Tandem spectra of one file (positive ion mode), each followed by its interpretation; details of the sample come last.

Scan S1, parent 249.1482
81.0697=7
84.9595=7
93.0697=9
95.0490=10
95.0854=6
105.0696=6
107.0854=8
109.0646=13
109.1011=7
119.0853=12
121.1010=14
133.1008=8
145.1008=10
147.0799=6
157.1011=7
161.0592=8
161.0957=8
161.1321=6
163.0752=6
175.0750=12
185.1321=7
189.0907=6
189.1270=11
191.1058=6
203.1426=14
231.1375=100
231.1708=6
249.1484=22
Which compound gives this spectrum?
C15H21O3+; most likely C15H20O3 as [M+H]+. No structure assigned. Class: Prenol lipids. Retention time: 552 s.
Peak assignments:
  249.1484 = C15H21O3+ (precursor)
  231.1375 = C15H19O2+
  203.1426 = C14H19O+
  191.1058 = C12H15O2+
  189.1270 = C13H17O+
  189.0907 = C12H13O2+
  185.1321 = C14H17+
  175.0750 = C11H11O2+
  163.0752 = C10H11O2+
  161.1321 = C12H17+
  161.0957 = C11H13O+
  161.0592 = C10H9O2+
  157.1011 = C12H13+
  147.0799 = C10H11O+
  119.0853 = C9H11+
  109.1011 = C8H13+
  109.0646 = C7H9O+
  107.0854 = C8H11+
  105.0696 = C8H9+
  95.0854 = C7H11+
  95.0490 = C6H7O+
  93.0697 = C7H9+
  81.0697 = C6H9+

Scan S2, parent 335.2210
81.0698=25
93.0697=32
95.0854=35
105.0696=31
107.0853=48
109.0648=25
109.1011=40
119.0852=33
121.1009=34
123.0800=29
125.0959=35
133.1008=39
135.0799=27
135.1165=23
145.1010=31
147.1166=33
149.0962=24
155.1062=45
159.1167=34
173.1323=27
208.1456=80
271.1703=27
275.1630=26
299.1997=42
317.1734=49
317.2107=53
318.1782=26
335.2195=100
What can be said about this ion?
The ion is C20H31O4+. Retention time: 535 s.
Peak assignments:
  335.2195 = C20H31O4+ (precursor)
  317.2107 = C20H29O3+
  299.1997 = C20H27O2+
  275.1630 = C17H23O3+
  208.1456 = C13H20O2+•
  173.1323 = C13H17+
  155.1062 = C9H15O2+
  149.0962 = C10H13O+
  147.1166 = C11H15+
  135.1165 = C10H15+
  135.0799 = C9H11O+
  125.0959 = C8H13O+
  123.0800 = C8H11O+
  119.0852 = C9H11+
  109.1011 = C8H13+
  109.0648 = C7H9O+
  107.0853 = C8H11+
  105.0696 = C8H9+
  95.0854 = C7H11+
  93.0697 = C7H9+
  81.0698 = C6H9+

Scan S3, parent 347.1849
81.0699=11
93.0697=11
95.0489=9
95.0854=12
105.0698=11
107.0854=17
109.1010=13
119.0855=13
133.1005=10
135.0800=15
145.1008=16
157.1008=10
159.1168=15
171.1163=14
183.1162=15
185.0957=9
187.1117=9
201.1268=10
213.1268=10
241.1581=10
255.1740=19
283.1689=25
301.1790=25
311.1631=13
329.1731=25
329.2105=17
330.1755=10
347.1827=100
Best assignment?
The ion is C20H27O5+. Retention time: 545 s.
Peak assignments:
  347.1827 = C20H27O5+ (precursor)
  329.1731 = C20H25O4+
  311.1631 = C20H23O3+
  301.1790 = C19H25O3+
  283.1689 = C19H23O2+
  255.1740 = C18H23O+
  241.1581 = C17H21O+
  213.1268 = C15H17O+
  201.1268 = C14H17O+
  187.1117 = C13H15O+
  185.0957 = C13H13O+
  183.1162 = C14H15+
  171.1163 = C13H15+
  157.1008 = C12H13+
  135.0800 = C9H11O+
  119.0855 = C9H11+
  109.1010 = C8H13+
  107.0854 = C8H11+
  105.0698 = C8H9+
  95.0854 = C7H11+
  95.0489 = C6H7O+
  93.0697 = C7H9+
  81.0699 = C6H9+

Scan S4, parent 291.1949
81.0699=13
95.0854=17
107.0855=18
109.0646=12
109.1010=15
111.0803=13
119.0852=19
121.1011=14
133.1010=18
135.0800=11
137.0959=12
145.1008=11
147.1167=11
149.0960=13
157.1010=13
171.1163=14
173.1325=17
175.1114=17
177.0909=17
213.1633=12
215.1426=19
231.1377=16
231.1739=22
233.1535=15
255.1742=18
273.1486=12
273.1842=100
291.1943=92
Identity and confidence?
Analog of parthenolide (C=C1C(=O)OC2C1CCC(C)=CCCC1(C)OC21); mass difference +42.0470, +C3H6. 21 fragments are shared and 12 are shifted. Formula C18H26O3, [M+H]+. The scaffold is a hypothesis. Retention time: 544 s.
Peak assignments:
  291.1943 = C18H27O3+ (precursor)
  273.1842 = C18H25O2+
  255.1742 = C18H23O+
  233.1535 = C15H21O2+
  231.1739 = C16H23O+
  231.1377 = C15H19O2+
  215.1426 = C15H19O+
  213.1633 = C16H21+
  175.1114 = C12H15O+
  173.1325 = C13H17+
  171.1163 = C13H15+
  157.1010 = C12H13+
  147.1167 = C11H15+
  119.0852 = C9H11+
  109.1010 = C8H13+
  109.0646 = C7H9O+
  107.0855 = C8H11+
  95.0854 = C7H11+
  81.0699 = C6H9+

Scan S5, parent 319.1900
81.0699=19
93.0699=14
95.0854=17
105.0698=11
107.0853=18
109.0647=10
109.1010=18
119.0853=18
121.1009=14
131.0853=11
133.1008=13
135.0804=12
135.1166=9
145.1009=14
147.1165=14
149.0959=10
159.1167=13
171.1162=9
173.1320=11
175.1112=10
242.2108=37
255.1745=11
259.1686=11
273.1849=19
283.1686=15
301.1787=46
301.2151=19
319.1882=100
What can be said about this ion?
The ion is C19H27O4+. Retention time: 557 s.
Peak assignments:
  319.1882 = C19H27O4+ (precursor)
  301.1787 = C19H25O3+
  283.1686 = C19H23O2+
  273.1849 = C18H25O2+
  259.1686 = C17H23O2+
  255.1745 = C18H23O+
  175.1112 = C12H15O+
  173.1320 = C13H17+
  171.1162 = C13H15+
  149.0959 = C10H13O+
  147.1165 = C11H15+
  135.1166 = C10H15+
  135.0804 = C9H11O+
  131.0853 = C10H11+
  119.0853 = C9H11+
  109.1010 = C8H13+
  109.0647 = C7H9O+
  107.0853 = C8H11+
  105.0698 = C8H9+
  95.0854 = C7H11+
  93.0699 = C7H9+
  81.0699 = C6H9+

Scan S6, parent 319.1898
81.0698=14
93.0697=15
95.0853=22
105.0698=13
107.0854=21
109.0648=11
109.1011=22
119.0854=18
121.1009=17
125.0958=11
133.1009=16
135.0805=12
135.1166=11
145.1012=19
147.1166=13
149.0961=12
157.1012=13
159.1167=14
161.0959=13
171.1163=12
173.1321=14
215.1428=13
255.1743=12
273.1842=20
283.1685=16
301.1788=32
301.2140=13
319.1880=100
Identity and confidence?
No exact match. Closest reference: parthenolide, C=C1C(=O)OC2C1CCC(C)=CCCC1(C)OC21 ([M+H]+ 249.1485), shifted by +70.0419 (+C4H6O). (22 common, 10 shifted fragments) Formula C19H26O4, [M+H]+. The formula is firmer than the structure. Retention time: 535 s.
Peak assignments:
  319.1880 = C19H27O4+ (precursor)
  301.1788 = C19H25O3+
  283.1685 = C19H23O2+
  273.1842 = C18H25O2+
  255.1743 = C18H23O+
  215.1428 = C15H19O+
  171.1163 = C13H15+
  161.0959 = C11H13O+
  157.1012 = C12H13+
  149.0961 = C10H13O+
  147.1166 = C11H15+
  119.0854 = C9H11+
  109.1011 = C8H13+
  109.0648 = C7H9O+
  107.0854 = C8H11+
  105.0698 = C8H9+
  95.0853 = C7H11+
  93.0697 = C7H9+
  81.0698 = C6H9+

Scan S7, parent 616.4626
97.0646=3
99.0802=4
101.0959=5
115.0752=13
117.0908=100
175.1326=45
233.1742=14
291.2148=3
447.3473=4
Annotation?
PPG (10), CC(O)COC(C)COC(C)COC(C)COC(C)COC(C)COC(C)COC(C)COC(C)COC(C)CO or a close isomer (C30H62O11, [M+NH4]+). Retention time: 542 s.
Chance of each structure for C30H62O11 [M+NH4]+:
  PPG (10), CC(O)COC(C)COC(C)COC(C)COC(C)COC(C)COC(C)COC(C)COC(C)COC(C)CO 48%
  CC(O)COC(C)COC(C)COC(C)COC(C)COCC(C)OCC(C)OCC(C)OCC(C)OCC(C)O 10%
  something else 42%
Peak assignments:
  233.1742 = C12H25O4+
  175.1326 = C9H19O3+
  117.0908 = C6H13O2+
  115.0752 = C6H11O2+
  101.0959 = C6H13O+

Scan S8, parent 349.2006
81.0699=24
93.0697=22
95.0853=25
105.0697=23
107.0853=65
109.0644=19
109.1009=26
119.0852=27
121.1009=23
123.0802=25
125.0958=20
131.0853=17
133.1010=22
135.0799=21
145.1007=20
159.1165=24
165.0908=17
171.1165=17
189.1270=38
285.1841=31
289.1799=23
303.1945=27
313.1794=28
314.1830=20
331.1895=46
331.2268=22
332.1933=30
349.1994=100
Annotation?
The ion is C20H29O5+. Retention time: 556 s.
Peak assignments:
  349.1994 = C20H29O5+ (precursor)
  331.1895 = C20H27O4+
  313.1794 = C20H25O3+
  303.1945 = C19H27O3+
  289.1799 = C18H25O3+
  285.1841 = C19H25O2+
  189.1270 = C13H17O+
  171.1165 = C13H15+
  165.0908 = C10H13O2+
  135.0799 = C9H11O+
  131.0853 = C10H11+
  125.0958 = C8H13O+
  123.0802 = C8H11O+
  119.0852 = C9H11+
  109.1009 = C8H13+
  109.0644 = C7H9O+
  107.0853 = C8H11+
  105.0697 = C8H9+
  95.0853 = C7H11+
  93.0697 = C7H9+
  81.0699 = C6H9+

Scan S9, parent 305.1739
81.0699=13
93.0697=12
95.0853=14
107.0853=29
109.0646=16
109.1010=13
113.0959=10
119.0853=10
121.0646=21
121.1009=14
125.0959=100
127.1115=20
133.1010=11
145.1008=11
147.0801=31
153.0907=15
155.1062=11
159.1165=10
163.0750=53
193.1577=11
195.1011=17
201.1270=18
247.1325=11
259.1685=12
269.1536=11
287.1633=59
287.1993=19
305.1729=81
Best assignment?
The ion is C18H25O4+. Retention time: 546 s.
Peak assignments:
  305.1729 = C18H25O4+ (precursor)
  287.1633 = C18H23O3+
  269.1536 = C18H21O2+
  259.1685 = C17H23O2+
  247.1325 = C15H19O3+
  201.1270 = C14H17O+
  195.1011 = C11H15O3+
  193.1577 = C13H21O+
  163.0750 = C10H11O2+
  155.1062 = C9H15O2+
  153.0907 = C9H13O2+
  147.0801 = C10H11O+
  127.1115 = C8H15O+
  125.0959 = C8H13O+
  121.0646 = C8H9O+
  119.0853 = C9H11+
  113.0959 = C7H13O+
  109.1010 = C8H13+
  109.0646 = C7H9O+
  107.0853 = C8H11+
  95.0853 = C7H11+
  93.0697 = C7H9+
  81.0699 = C6H9+

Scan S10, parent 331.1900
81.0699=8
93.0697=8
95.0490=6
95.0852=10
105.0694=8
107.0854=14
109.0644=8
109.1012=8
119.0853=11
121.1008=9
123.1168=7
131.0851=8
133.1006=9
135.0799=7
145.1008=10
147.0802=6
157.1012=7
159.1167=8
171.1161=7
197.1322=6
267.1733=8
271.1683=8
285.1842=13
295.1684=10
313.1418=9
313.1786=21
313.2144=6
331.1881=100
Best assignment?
The ion is C20H27O4+. Retention time: 537 s.
Peak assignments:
  331.1881 = C20H27O4+ (precursor)
  313.1786 = C20H25O3+
  295.1684 = C20H23O2+
  285.1842 = C19H25O2+
  271.1683 = C18H23O2+
  267.1733 = C19H23O+
  197.1322 = C15H17+
  171.1161 = C13H15+
  157.1012 = C12H13+
  147.0802 = C10H11O+
  135.0799 = C9H11O+
  131.0851 = C10H11+
  123.1168 = C9H15+
  119.0853 = C9H11+
  109.1012 = C8H13+
  109.0644 = C7H9O+
  107.0854 = C8H11+
  105.0694 = C8H9+
  95.0852 = C7H11+
  95.0490 = C6H7O+
  93.0697 = C7H9+
  81.0699 = C6H9+

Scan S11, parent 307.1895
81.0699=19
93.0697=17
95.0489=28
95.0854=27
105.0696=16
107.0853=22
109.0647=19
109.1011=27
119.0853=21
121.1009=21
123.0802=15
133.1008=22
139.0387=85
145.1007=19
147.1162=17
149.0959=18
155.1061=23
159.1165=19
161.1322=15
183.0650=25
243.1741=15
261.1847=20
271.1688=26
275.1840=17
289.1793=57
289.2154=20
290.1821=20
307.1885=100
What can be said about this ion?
Best ion formula, uncertain: C18H27O4+. Retention time: 553 s.
Peak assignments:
  307.1885 = C18H27O4+ (precursor)
  289.1793 = C18H25O3+
  271.1688 = C18H23O2+
  261.1847 = C17H25O2+
  243.1741 = C17H23O+
  183.0650 = C9H11O4+
  161.1322 = C12H17+
  155.1061 = C9H15O2+
  149.0959 = C10H13O+
  147.1162 = C11H15+
  139.0387 = C7H7O3+
  123.0802 = C8H11O+
  119.0853 = C9H11+
  109.1011 = C8H13+
  109.0647 = C7H9O+
  107.0853 = C8H11+
  105.0696 = C8H9+
  95.0854 = C7H11+
  95.0489 = C6H7O+
  93.0697 = C7H9+
  81.0699 = C6H9+

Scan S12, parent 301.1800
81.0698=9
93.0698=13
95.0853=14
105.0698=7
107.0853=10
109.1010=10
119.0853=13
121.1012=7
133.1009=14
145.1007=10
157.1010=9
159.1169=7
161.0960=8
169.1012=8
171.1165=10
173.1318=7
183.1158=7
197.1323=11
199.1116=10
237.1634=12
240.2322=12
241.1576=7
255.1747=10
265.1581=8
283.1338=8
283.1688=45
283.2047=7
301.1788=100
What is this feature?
The ion is C19H25O3+. Retention time: 542 s.
Peak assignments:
  301.1788 = C19H25O3+ (precursor)
  283.1688 = C19H23O2+
  265.1581 = C19H21O+
  255.1747 = C18H23O+
  241.1576 = C17H21O+
  237.1634 = C18H21+
  199.1116 = C14H15O+
  197.1323 = C15H17+
  183.1158 = C14H15+
  173.1318 = C13H17+
  171.1165 = C13H15+
  169.1012 = C13H13+
  161.0960 = C11H13O+
  157.1010 = C12H13+
  119.0853 = C9H11+
  109.1010 = C8H13+
  107.0853 = C8H11+
  105.0698 = C8H9+
  95.0853 = C7H11+
  93.0698 = C7H9+
  81.0698 = C6H9+

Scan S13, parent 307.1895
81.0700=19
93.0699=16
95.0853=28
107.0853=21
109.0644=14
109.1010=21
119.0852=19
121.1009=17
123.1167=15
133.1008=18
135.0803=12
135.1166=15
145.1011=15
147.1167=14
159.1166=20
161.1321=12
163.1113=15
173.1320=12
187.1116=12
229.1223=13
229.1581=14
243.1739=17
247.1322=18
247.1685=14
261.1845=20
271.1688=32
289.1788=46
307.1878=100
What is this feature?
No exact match. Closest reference: Damsin, C=C1C(=O)OC2C1CCC(C)C1CCC(=O)C12C ([M+H]+ 249.1485), shifted by +58.0419 (+C3H6O). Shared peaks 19, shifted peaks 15. That gives C18H26O4 ([M+H]+). The formula is firmer than the structure. Retention time: 536 s.
Peak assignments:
  307.1878 = C18H27O4+ (precursor)
  289.1788 = C18H25O3+
  271.1688 = C18H23O2+
  261.1845 = C17H25O2+
  247.1685 = C16H23O2+
  247.1322 = C15H19O3+
  243.1739 = C17H23O+
  229.1581 = C16H21O+
  229.1223 = C15H17O2+
  187.1116 = C13H15O+
  163.1113 = C11H15O+
  161.1321 = C12H17+
  147.1167 = C11H15+
  135.0803 = C9H11O+
  119.0852 = C9H11+
  109.0644 = C7H9O+
  107.0853 = C8H11+
  95.0853 = C7H11+
  93.0699 = C7H9+
  81.0700 = C6H9+

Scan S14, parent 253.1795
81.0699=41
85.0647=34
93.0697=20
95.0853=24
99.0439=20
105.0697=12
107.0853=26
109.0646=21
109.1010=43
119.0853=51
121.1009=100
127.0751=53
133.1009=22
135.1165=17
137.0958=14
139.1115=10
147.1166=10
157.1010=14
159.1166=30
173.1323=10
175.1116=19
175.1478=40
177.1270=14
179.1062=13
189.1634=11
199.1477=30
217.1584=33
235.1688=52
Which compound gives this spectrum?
The ion is C15H25O3+. Retention time: 540 s.
Peak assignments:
  235.1688 = C15H23O2+
  217.1584 = C15H21O+
  199.1477 = C15H19+
  189.1634 = C14H21+
  179.1062 = C11H15O2+
  177.1270 = C12H17O+
  175.1478 = C13H19+
  175.1116 = C12H15O+
  173.1323 = C13H17+
  157.1010 = C12H13+
  147.1166 = C11H15+
  139.1115 = C9H15O+
  137.0958 = C9H13O+
  135.1165 = C10H15+
  127.0751 = C7H11O2+
  119.0853 = C9H11+
  109.1010 = C8H13+
  109.0646 = C7H9O+
  107.0853 = C8H11+
  105.0697 = C8H9+
  99.0439 = C5H7O2+
  95.0853 = C7H11+
  93.0697 = C7H9+
  85.0647 = C5H9O+
  81.0699 = C6H9+

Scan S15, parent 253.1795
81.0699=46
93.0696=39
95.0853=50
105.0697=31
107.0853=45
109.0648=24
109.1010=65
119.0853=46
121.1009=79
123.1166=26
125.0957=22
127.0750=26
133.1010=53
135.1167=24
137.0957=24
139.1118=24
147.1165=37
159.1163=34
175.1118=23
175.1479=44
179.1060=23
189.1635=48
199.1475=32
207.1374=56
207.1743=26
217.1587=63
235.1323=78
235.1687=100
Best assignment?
The ion is C15H25O3+. Retention time: 546 s.
Peak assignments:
  235.1687 = C15H23O2+
  217.1587 = C15H21O+
  207.1743 = C14H23O+
  207.1374 = C13H19O2+
  199.1475 = C15H19+
  189.1635 = C14H21+
  179.1060 = C11H15O2+
  175.1479 = C13H19+
  175.1118 = C12H15O+
  147.1165 = C11H15+
  139.1118 = C9H15O+
  137.0957 = C9H13O+
  135.1167 = C10H15+
  127.0750 = C7H11O2+
  125.0957 = C8H13O+
  123.1166 = C9H15+
  119.0853 = C9H11+
  109.1010 = C8H13+
  109.0648 = C7H9O+
  107.0853 = C8H11+
  105.0697 = C8H9+
  95.0853 = C7H11+
  93.0696 = C7H9+
  81.0699 = C6H9+

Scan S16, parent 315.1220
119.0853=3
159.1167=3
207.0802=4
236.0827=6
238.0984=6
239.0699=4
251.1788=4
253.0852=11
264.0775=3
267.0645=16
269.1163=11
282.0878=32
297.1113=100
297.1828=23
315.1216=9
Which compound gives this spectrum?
C18H19O5+; most likely C18H18O5 as [M+H]+. No structure assigned. Retention time: 544 s.
Peak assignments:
  315.1216 = C18H19O5+ (precursor)
  297.1113 = C18H17O4+
  282.0878 = C17H14O4+•
  269.1163 = C17H17O3+
  267.0645 = C16H11O4+
  253.0852 = C16H13O3+
  239.0699 = C15H11O3+
  207.0802 = C15H11O+

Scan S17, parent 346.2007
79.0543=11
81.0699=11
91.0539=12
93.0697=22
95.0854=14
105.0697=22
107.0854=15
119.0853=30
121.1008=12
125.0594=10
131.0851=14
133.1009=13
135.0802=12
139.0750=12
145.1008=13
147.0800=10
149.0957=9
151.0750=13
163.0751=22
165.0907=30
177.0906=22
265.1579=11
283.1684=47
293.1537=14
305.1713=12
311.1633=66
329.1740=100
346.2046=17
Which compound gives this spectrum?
C20H28NO4+; most likely C20H24O4 as [M+NH4]+. No structure assigned. Retention time: 551 s.
Chance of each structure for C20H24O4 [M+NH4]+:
  CC1CCC2=C(C(=O)OC2)C2C=CC2C1(C)CCC1=CCOC1=O 10%
  Crocetin, CC(C=CC=C(C)C(=O)O)=CC=CC=C(C)C=CC=C(C)C(=O)O 8%
  something else 82%
Peak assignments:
  346.2046 = C20H28NO4+ (precursor)
  329.1740 = C20H25O4+
  311.1633 = C20H23O3+
  293.1537 = C20H21O2+
  283.1684 = C19H23O2+
  265.1579 = C19H21O+
  177.0906 = C11H13O2+
  165.0907 = C10H13O2+
  163.0751 = C10H11O2+
  151.0750 = C9H11O2+
  149.0957 = C10H13O+
  147.0800 = C10H11O+
  139.0750 = C8H11O2+
  135.0802 = C9H11O+
  131.0851 = C10H11+
  125.0594 = C7H9O2+
  119.0853 = C9H11+
  107.0854 = C8H11+
  105.0697 = C8H9+
  95.0854 = C7H11+
  93.0697 = C7H9+
  91.0539 = C7H7+
  81.0699 = C6H9+
  79.0543 = C6H7+

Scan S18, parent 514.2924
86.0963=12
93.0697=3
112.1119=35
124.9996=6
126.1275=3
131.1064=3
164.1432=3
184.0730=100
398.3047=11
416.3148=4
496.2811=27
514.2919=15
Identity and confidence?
Level 3: LPC 18:5 | C26H44NO7P | [M+H]+. Retention time: 554 s.
Peak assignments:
  514.2919 = C26H45NO7P+ (precursor)
  496.2811 = C26H43NO6P+
  184.0730 = C5H15NO4P+
  124.9996 = C2H6O4P+
  112.1119 = C7H14N+
  86.0963 = C5H12N+

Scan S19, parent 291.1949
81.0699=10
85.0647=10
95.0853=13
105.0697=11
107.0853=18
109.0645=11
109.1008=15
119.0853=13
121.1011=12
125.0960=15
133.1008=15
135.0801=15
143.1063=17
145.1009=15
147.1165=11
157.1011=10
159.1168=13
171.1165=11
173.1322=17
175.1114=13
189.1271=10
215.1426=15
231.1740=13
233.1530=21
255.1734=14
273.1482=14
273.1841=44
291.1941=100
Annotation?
C18H27O3+; most likely C18H26O3 as [M+H]+. No structure assigned. Retention time: 539 s.
Peak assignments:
  291.1941 = C18H27O3+ (precursor)
  273.1841 = C18H25O2+
  255.1734 = C18H23O+
  233.1530 = C15H21O2+
  231.1740 = C16H23O+
  215.1426 = C15H19O+
  189.1271 = C13H17O+
  175.1114 = C12H15O+
  173.1322 = C13H17+
  171.1165 = C13H15+
  157.1011 = C12H13+
  147.1165 = C11H15+
  143.1063 = C8H15O2+
  135.0801 = C9H11O+
  125.0960 = C8H13O+
  119.0853 = C9H11+
  109.1008 = C8H13+
  109.0645 = C7H9O+
  107.0853 = C8H11+
  105.0697 = C8H9+
  95.0853 = C7H11+
  85.0647 = C5H9O+
  81.0699 = C6H9+

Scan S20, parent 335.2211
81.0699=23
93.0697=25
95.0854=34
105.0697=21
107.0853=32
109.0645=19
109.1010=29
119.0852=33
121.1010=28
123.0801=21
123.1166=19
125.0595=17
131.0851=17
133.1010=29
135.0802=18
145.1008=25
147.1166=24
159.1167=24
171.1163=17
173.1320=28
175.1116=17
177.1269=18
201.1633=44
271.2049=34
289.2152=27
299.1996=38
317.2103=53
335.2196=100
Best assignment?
The ion is C20H31O4+. Retention time: 563 s.
Peak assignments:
  335.2196 = C20H31O4+ (precursor)
  317.2103 = C20H29O3+
  299.1996 = C20H27O2+
  289.2152 = C19H29O2+
  271.2049 = C19H27O+
  201.1633 = C15H21+
  177.1269 = C12H17O+
  175.1116 = C12H15O+
  173.1320 = C13H17+
  171.1163 = C13H15+
  147.1166 = C11H15+
  135.0802 = C9H11O+
  131.0851 = C10H11+
  125.0595 = C7H9O2+
  123.1166 = C9H15+
  123.0801 = C8H11O+
  119.0852 = C9H11+
  109.1010 = C8H13+
  109.0645 = C7H9O+
  107.0853 = C8H11+
  105.0697 = C8H9+
  95.0854 = C7H11+
  93.0697 = C7H9+
  81.0699 = C6H9+
